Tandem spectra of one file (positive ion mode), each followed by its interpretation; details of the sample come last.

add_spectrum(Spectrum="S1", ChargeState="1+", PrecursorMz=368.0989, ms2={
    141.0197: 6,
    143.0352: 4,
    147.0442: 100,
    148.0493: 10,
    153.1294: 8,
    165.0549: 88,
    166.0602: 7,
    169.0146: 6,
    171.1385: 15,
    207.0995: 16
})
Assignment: Likely formula C16H14O9 ([M+NH4]+, ion C16H18NO9+). (p = 0.92). Eluted at 152 s.
Peak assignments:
- 147.0442 = C9H7O2+
- 165.0549 = C9H9O3+

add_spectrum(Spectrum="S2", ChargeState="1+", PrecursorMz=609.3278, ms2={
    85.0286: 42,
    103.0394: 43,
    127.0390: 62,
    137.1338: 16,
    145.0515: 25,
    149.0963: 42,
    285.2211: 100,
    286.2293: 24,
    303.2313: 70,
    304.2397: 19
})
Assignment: The ion is C32H49O11+. (p = 0.92). Eluted at 222 s.
Peak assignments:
- 85.0286 = C4H5O2+
- 103.0394 = C4H7O3+
- 127.0390 = C6H7O3+
- 149.0963 = C10H13O+
- 285.2211 = C20H29O+
- 286.2293 = C20H30O+•
- 303.2313 = C20H31O2+
- 304.2397 = C20H32O2+•

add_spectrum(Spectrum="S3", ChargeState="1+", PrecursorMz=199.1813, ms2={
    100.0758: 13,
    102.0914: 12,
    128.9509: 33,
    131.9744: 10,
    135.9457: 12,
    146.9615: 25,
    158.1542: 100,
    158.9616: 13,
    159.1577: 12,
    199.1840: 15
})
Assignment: The ion is C11H23N2O+. Another ion of the same compound would help confirm this. (p = 0.92). Eluted at 239 s.
Peak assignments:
- 100.0758 = C5H10NO+
- 102.0914 = C5H12NO+
- 158.1542 = C9H20NO+

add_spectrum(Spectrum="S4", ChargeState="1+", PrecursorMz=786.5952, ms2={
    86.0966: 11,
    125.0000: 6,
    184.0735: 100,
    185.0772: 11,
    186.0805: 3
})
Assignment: The ion is C44H85NO8P+. (p = 1.00). Eluted at 293 s.
Peak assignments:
- 86.0966 = C5H12N+
- 125.0000 = C2H6O4P+
- 184.0735 = C5H15NO4P+

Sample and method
Species: Zea mays
Instrument: Q-Exactive
Preparation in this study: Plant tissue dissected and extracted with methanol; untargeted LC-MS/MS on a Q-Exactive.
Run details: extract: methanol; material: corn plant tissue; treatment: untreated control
Data set: Corn-Bacillus Interaction V
